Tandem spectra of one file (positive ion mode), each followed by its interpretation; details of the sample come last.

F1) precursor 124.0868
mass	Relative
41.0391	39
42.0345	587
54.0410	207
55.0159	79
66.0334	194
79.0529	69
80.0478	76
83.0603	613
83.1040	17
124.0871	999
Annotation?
Composition C6H10N3+; not identified further. RT = 82.6 min.
Peak formulas, by exact mass: 41.0391: C3H5+ (C3H5N3 lost); 42.0345: C2H4N+ (C4H6N2 lost); 66.0334: C4H4N+ (C2H6N2 lost); 83.0603: C4H7N2+ (C2H3N lost); 124.0871: C6H10N3+ precursor

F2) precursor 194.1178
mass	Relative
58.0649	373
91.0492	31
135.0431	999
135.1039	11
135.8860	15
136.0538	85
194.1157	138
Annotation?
Likely formula C11H15NO2 ([M+H]+, ion C11H16NO2+). RT = 79.5 min.
Peak formulas, by exact mass: 58.0649: C3H8N+; 135.0431: C8H7O2+ (C3H9N lost); 194.1157: C11H16NO2+ precursor
Ranked candidates for C11H15NO2 [M+H]+: 0.27 1,3-Benzodioxolylbutanamine, CCC(N)Cc1ccc2c(c1)OCO2; 0.04 CNC(C)Cc1cccc(C(=O)O)c1 (in silico); 0.03 3-[[ethyl(methyl)amino]methyl]benzoic acid, CCN(C)Cc1cccc(C(=O)O)c1; 0.66 none of these

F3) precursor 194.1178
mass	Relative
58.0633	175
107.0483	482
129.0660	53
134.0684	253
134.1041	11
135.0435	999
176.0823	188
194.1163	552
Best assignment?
Composition C11H16NO2+; not identified further. RT = 80.0 min.
Peak formulas, by exact mass: 107.0483: C7H7O+ (C4H9NO lost); 135.0435: C8H7O2+ (C3H9N lost); 176.0823: C11H12O2+•; 194.1163: C11H16NO2+ precursor

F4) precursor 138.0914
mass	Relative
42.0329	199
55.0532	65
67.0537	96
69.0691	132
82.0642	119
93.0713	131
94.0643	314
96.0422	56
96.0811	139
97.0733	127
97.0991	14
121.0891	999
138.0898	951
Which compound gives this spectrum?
Composition C8H12NO+; not identified further. Class: Pyridines and derivatives. RT = 79.6 min.
Peak formulas, by exact mass: 42.0329: C2H4N+ (C6H8O lost); 55.0532: C4H7+ (C4H5NO lost); 67.0537: C5H7+ (C3H5NO lost); 69.0691: C5H9+ (C3H3NO lost); 82.0642: C5H8N+ (C3H4O lost); 94.0643: C6H8N+ (C2H4O lost); 96.0811: C6H10N+ (C2H2O lost); 121.0891: C8H11N+•; 138.0898: C8H12NO+ precursor
Ranked candidates for C8H12NO [M]+: 0.15 1-hydroxy-2,4,6-trimethylpyridin-1-ium, Cc1cc(C)[n+](O)c(C)c1; 0.10 1-hydroxy-2,3,4-trimethylpyridin-1-ium, Cc1cc[n+](O)c(C)c1C; 0.10 1-hydroxy-2,4,5-trimethylpyridin-1-ium, Cc1cc(C)[n+](O)cc1C; 0.08 1-hydroxy-2,3,6-trimethylpyridin-1-ium, Cc1ccc(C)[n+](O)c1C; 0.57 none of these

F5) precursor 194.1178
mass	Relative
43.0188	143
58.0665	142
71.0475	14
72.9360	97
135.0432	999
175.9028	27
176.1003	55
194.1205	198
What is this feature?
Composition C11H16NO2+; not identified further. RT = 75.3 min.
Peak formulas, by exact mass: 43.0188: C2H3O+; 135.0432: C8H7O2+ (C3H9N lost)

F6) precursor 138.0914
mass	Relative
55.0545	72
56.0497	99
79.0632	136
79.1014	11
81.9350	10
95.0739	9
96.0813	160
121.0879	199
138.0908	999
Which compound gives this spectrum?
Likely formula C8H11NO ([M+H]+, ion C8H12NO+). RT = 81.5 min.
Peak formulas, by exact mass: 55.0545: C4H7+ (C4H5NO lost); 56.0497: C3H6N+ (C5H6O lost); 96.0813: C6H10N+ (C2H2O lost); 121.0879: C8H11N+•; 138.0908: C8H12NO+ precursor
Ranked candidates for C8H11NO [M+H]+: 0.44 2-Acetyl-1-ethylpyrrole, CCn1cccc1C(C)=O; 0.10 6-methyl-1-azabicyclo[4.2.0]oct-3-en-8-one, CC12CC=CCN1C(=O)C2; 0.09 3-methyl-1-azabicyclo[4.2.0]oct-2-en-8-one, CC1=CN2C(=O)CC2CC1; 0.37 none of these

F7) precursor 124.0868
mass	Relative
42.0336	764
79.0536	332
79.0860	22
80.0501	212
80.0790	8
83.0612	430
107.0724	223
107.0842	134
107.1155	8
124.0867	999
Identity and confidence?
Composition C6H10N3+; not identified further. RT = 78.3 min.
Peak formulas, by exact mass: 42.0336: C2H4N+ (C4H6N2 lost); 80.0501: C5H6N+ (CH4N2 lost); 83.0612: C4H7N2+ (C2H3N lost); 124.0867: C6H10N3+ precursor

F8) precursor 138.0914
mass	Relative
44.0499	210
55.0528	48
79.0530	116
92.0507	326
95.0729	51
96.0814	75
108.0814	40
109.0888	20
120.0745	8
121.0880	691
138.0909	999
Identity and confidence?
Likely formula C8H11NO ([M+H]+, ion C8H12NO+). RT = 80.8 min.
Peak formulas, by exact mass: 44.0499: C2H6N+ (C6H6O lost); 96.0814: C6H10N+ (C2H2O lost); 108.0814: C7H10N+ (CH2O lost); 121.0880: C8H11N+•; 138.0909: C8H12NO+ precursor
Ranked candidates: 0.05 (2,6-dimethyl-3-pyridinyl)methanol, Cc1ccc(CO)c(C)n1 as [M+H]+; 0.04 1-hydroxy-2-prop-2-enyl-4H-pyridine, C=CCC1=CCC=CN1O as [M+H]+; 0.04 1-hydroxy-4-propylpyridin-1-ium, CCCc1cc[n+](O)cc1 as [M]+; 0.87 none of these

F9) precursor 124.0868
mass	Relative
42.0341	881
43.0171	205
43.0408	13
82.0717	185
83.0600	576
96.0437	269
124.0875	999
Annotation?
Composition C6H10N3+; not identified further. RT = 81.0 min.
Peak formulas, by exact mass: 42.0341: C2H4N+ (C4H6N2 lost); 83.0600: C4H7N2+ (C2H3N lost); 124.0875: C6H10N3+ precursor

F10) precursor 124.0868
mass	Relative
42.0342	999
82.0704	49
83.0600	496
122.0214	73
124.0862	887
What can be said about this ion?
Composition C6H10N3+; not identified further. Class: Organonitrogen compounds. RT = 82.6 min.
Peak formulas, by exact mass: 42.0342: C2H4N+ (C4H6N2 lost); 83.0600: C4H7N2+ (C2H3N lost); 124.0862: C6H10N3+ precursor

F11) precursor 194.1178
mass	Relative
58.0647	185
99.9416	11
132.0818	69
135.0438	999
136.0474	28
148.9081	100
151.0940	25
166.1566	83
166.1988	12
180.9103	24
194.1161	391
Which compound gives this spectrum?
Likely formula C11H15NO2 ([M+H]+, ion C11H16NO2+). RT = 82.8 min.
Peak formulas, by exact mass: 58.0647: C3H8N+; 135.0438: C8H7O2+ (C3H9N lost); 194.1161: C11H16NO2+ precursor
Ranked candidates for C11H15NO2 [M+H]+: 0.09 1,3-Benzodioxolylbutanamine, CCC(N)Cc1ccc2c(c1)OCO2; 0.04 CNC(C)Cc1cccc(C(=O)O)c1 (in silico); 0.87 none of these

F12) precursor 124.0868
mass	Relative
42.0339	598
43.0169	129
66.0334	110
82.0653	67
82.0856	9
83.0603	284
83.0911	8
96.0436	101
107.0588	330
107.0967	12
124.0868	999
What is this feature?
Composition C6H10N3+; not identified further. RT = 77.2 min.
Peak formulas, by exact mass: 42.0339: C2H4N+ (C4H6N2 lost); 66.0334: C4H4N+ (C2H6N2 lost); 82.0653: C5H8N+ (CH2N2 lost); 83.0603: C4H7N2+ (C2H3N lost); 124.0868: C6H10N3+ precursor

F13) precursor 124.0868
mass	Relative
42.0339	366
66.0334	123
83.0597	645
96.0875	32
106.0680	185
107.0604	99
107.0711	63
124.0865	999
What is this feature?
Composition C6H10N3+; not identified further. RT = 78.8 min.
Peak formulas, by exact mass: 42.0339: C2H4N+ (C4H6N2 lost); 66.0334: C4H4N+ (C2H6N2 lost); 83.0597: C4H7N2+ (C2H3N lost); 107.0604: C6H7N2+ (NH3 lost); 124.0865: C6H10N3+ precursor

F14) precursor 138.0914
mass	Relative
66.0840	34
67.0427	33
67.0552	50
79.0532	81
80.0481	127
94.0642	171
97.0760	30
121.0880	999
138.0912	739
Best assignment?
Composition C8H12NO+; not identified further. Class: Pyridines and derivatives. RT = 75.7 min.
Peak formulas, by exact mass: 79.0532: C6H7+ (C2H5NO lost); 94.0642: C6H8N+ (C2H4O lost); 121.0880: C8H11N+•; 138.0912: C8H12NO+ precursor
Ranked candidates for C8H12NO [M]+: 0.15 1-hydroxy-2,4,6-trimethylpyridin-1-ium, Cc1cc(C)[n+](O)c(C)c1; 0.10 1-hydroxy-2,3,4-trimethylpyridin-1-ium, Cc1cc[n+](O)c(C)c1C; 0.10 1-hydroxy-2,4,5-trimethylpyridin-1-ium, Cc1cc(C)[n+](O)cc1C; 0.08 1-hydroxy-2,3,6-trimethylpyridin-1-ium, Cc1ccc(C)[n+](O)c1C; 0.57 none of these

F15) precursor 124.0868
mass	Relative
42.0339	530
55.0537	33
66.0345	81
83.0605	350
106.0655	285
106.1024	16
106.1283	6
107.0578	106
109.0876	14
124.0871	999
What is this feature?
Composition C6H10N3+; not identified further. RT = 76.2 min.
Peak formulas, by exact mass: 42.0339: C2H4N+ (C4H6N2 lost); 55.0537: C4H7+ (C2H3N3 lost); 66.0345: C4H4N+ (C2H6N2 lost); 83.0605: C4H7N2+ (C2H3N lost); 124.0871: C6H10N3+ precursor

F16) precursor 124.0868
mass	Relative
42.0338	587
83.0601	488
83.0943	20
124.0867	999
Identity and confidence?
Composition C6H10N3+; not identified further. RT = 81.5 min.
Peak formulas, by exact mass: 42.0338: C2H4N+ (C4H6N2 lost); 83.0601: C4H7N2+ (C2H3N lost); 124.0867: C6H10N3+ precursor

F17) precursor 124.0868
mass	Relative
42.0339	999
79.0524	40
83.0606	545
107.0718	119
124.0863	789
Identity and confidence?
Composition C6H10N3+; not identified further. RT = 79.4 min.
Peak formulas, by exact mass: 42.0339: C2H4N+ (C4H6N2 lost); 83.0606: C4H7N2+ (C2H3N lost); 124.0863: C6H10N3+ precursor

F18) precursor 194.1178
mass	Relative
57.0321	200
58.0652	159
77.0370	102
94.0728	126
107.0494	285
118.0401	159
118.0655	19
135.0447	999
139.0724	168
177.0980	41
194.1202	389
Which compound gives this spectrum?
Composition C11H16NO2+; not identified further. RT = 77.8 min.
Peak formulas, by exact mass: 58.0652: C3H8N+; 107.0494: C7H7O+ (C4H9NO lost); 135.0447: C8H7O2+ (C3H9N lost)

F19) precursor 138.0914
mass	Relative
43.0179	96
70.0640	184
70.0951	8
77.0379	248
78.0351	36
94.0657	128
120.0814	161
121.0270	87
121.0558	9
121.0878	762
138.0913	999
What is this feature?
Composition C8H12NO+; not identified further. RT = 80.8 min.
Peak formulas, by exact mass: 43.0179: C2H3O+ (C6H9N lost); 77.0379: C6H5+ (C2H7NO lost); 94.0657: C6H8N+ (C2H4O lost); 120.0814: C8H10N+ (H2O lost); 121.0878: C8H11N+•; 138.0913: C8H12NO+ precursor
Ranked candidates: 0.24 2,4,6-Trimethylpyridine 1-oxide, Cc1cc(C)[n+]([O-])c(C)c1 as [M+H]+; 0.13 1-hydroxy-2,4,5-trimethylpyridin-1-ium, Cc1cc(C)[n+](O)cc1C as [M]+; 0.09 1-hydroxy-2,3,6-trimethylpyridin-1-ium, Cc1ccc(C)[n+](O)c1C as [M]+; 0.07 1-hydroxy-2,3,4-trimethylpyridin-1-ium, Cc1cc[n+](O)c(C)c1C as [M]+; 0.04 2,3,5-trimethyl-1-oxidopyridin-1-ium, Cc1cc(C)c(C)[n+]([O-])c1 as [M+H]+; 0.43 none of these

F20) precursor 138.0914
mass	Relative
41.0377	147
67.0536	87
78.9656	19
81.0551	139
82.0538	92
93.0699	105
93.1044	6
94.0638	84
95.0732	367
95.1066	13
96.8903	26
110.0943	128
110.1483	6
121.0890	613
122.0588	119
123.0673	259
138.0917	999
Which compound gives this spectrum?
Composition C8H12NO+; not identified further. RT = 79.1 min.
Peak formulas, by exact mass: 41.0377: C3H5+ (C5H7NO lost); 67.0536: C5H7+ (C3H5NO lost); 93.0699: C7H9+ (CH3NO lost); 121.0890: C8H11N+•; 123.0673: C7H9NO+•; 138.0917: C8H12NO+ precursor
Ranked candidates for C8H12NO [M]+: 0.08 1-hydroxy-2,3,6-trimethylpyridin-1-ium, Cc1ccc(C)[n+](O)c1C; 0.07 1-hydroxy-3,4,5-trimethylpyridin-1-ium, Cc1c[n+](O)cc(C)c1C; 0.06 1-hydroxy-2,4,5-trimethylpyridin-1-ium, Cc1cc(C)[n+](O)cc1C; 0.06 1-hydroxy-2,4,6-trimethylpyridin-1-ium, Cc1cc(C)[n+](O)c(C)c1; 0.05 1-hydroxy-2,3,4-trimethylpyridin-1-ium, Cc1cc[n+](O)c(C)c1C; 0.68 none of these

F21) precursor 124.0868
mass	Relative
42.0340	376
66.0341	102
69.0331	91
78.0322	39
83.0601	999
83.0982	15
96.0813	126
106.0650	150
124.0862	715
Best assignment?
Composition C6H10N3+; not identified further. RT = 77.8 min.
Peak formulas, by exact mass: 42.0340: C2H4N+ (C4H6N2 lost); 66.0341: C4H4N+ (C2H6N2 lost); 83.0601: C4H7N2+ (C2H3N lost); 124.0862: C6H10N3+ precursor

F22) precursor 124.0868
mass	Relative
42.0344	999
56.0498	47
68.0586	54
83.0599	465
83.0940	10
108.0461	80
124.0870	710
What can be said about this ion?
Composition C6H10N3+; not identified further. RT = 75.6 min.
Peak formulas, by exact mass: 42.0344: C2H4N+ (C4H6N2 lost); 56.0498: C3H6N+ (C3H4N2 lost); 83.0599: C4H7N2+ (C2H3N lost); 124.0870: C6H10N3+ precursor

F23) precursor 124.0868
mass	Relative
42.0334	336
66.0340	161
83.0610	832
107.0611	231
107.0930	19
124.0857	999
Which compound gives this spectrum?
Composition C6H10N3+; not identified further. RT = 76.7 min.
Peak formulas, by exact mass: 42.0334: C2H4N+ (C4H6N2 lost); 66.0340: C4H4N+ (C2H6N2 lost); 83.0610: C4H7N2+ (C2H3N lost); 107.0611: C6H7N2+ (NH3 lost); 124.0857: C6H10N3+ precursor

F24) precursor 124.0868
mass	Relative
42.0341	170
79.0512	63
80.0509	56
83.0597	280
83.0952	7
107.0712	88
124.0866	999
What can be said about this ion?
Composition C6H10N3+; not identified further. RT = 81.5 min.
Peak formulas, by exact mass: 42.0341: C2H4N+ (C4H6N2 lost); 83.0597: C4H7N2+ (C2H3N lost); 124.0866: C6H10N3+ precursor

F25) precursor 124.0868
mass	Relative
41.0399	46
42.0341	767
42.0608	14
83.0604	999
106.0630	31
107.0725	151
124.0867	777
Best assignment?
Composition C6H10N3+; not identified further. RT = 82.1 min.
Peak formulas, by exact mass: 42.0341: C2H4N+ (C4H6N2 lost); 83.0604: C4H7N2+ (C2H3N lost); 124.0867: C6H10N3+ precursor

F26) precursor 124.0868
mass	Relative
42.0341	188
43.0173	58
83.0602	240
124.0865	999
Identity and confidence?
Composition C6H10N3+; not identified further. RT = 78.3 min.
Peak formulas, by exact mass: 42.0341: C2H4N+ (C4H6N2 lost); 83.0602: C4H7N2+ (C2H3N lost); 124.0865: C6H10N3+ precursor

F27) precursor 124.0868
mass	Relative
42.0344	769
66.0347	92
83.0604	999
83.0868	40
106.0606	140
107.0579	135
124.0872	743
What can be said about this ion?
Composition C6H10N3+; not identified further. RT = 79.9 min.
Peak formulas, by exact mass: 42.0344: C2H4N+ (C4H6N2 lost); 83.0604: C4H7N2+ (C2H3N lost); 124.0872: C6H10N3+ precursor

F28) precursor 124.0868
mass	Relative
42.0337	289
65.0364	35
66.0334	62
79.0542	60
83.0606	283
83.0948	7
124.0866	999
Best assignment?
Composition C6H10N3+; not identified further. RT = 77.2 min.
Peak formulas, by exact mass: 42.0337: C2H4N+ (C4H6N2 lost); 66.0334: C4H4N+ (C2H6N2 lost); 83.0606: C4H7N2+ (C2H3N lost); 124.0866: C6H10N3+ precursor

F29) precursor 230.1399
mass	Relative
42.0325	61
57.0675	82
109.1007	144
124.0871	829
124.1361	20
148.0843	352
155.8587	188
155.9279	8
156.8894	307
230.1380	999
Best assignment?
No confident match or formula. RT = 76.2 min

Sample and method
Species: Homo sapiens
MS platform: 6545 Q-TOF LC/MS
Dose: 10 uL injection
Study: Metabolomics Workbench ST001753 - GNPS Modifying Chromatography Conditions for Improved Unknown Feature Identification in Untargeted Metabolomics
